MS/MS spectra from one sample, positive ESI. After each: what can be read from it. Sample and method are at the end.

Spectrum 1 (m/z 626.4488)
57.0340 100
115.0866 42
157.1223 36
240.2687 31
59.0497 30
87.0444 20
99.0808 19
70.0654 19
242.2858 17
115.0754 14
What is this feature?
The ion is C31H64NO11+. Observed at 328 s.
Assigned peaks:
  57.0340 = C3H5O+
  59.0497 = C3H7O+
  87.0444 = C4H7O2+
  99.0808 = C6H11O+
  115.0754 = C6H11O2+
  157.1223 = C9H17O2+
  240.2687 = C16H34N+

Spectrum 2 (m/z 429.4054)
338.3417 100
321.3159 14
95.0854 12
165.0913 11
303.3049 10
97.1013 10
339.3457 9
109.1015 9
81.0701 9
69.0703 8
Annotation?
The ion is C25H53N2O3+. Observed at 349 s.
Assigned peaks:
  69.0703 = C5H9+
  81.0701 = C6H9+
  95.0854 = C7H11+
  97.1013 = C7H13+
  109.1015 = C8H13+
  165.0913 = C10H13O2+
  303.3049 = C22H39+
  321.3159 = C22H41O+
  338.3417 = C22H44NO+ (loss of C3H9NO2)

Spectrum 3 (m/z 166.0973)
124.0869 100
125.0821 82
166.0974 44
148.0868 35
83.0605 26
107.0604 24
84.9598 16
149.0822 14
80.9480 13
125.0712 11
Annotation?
Ion C8H12N3O+, likely [M+H]+ of C8H11N3O; structure open. Observed at 462 s.
Assigned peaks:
  83.0605 = C4H7N2+ (loss of C4H5NO)
  107.0604 = C6H7N2+ (loss of C2H5NO)
  124.0869 = C6H10N3+ (loss of C2H2O)
  125.0712 = C6H9N2O+ (loss of C2H3N)
  148.0868 = C8H10N3+ (loss of H2O)
  166.0974 = C8H12N3O+ precursor

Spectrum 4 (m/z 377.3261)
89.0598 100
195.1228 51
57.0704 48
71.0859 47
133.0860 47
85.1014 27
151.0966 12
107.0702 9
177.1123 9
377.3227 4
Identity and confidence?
The ion is C21H45O5+. Observed at 332 s.
Assigned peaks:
  57.0704 = C4H9+
  71.0859 = C5H11+
  85.1014 = C6H13+
  107.0702 = C4H11O3+
  151.0966 = C6H15O4+
  195.1228 = C8H19O5+
  377.3227 = C21H45O5+ precursor

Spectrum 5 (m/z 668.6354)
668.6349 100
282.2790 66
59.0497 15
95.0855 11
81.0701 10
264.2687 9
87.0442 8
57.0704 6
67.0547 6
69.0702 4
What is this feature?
Precursor ion composition C45H82NO2+; no structure assigned. Observed at 359 s.
Assigned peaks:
  57.0704 = C4H9+
  59.0497 = C3H7O+
  67.0547 = C5H7+
  69.0702 = C5H9+
  81.0701 = C6H9+
  87.0442 = C4H7O2+
  95.0855 = C7H11+
  264.2687 = C18H34N+
  282.2790 = C18H36NO+
  668.6349 = C45H82NO2+ precursor

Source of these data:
Instrument: Q Exactive
Sample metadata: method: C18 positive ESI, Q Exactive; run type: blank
Study: Amerindians UrbanizationGradient
Tags: feces, urine, skin, urban
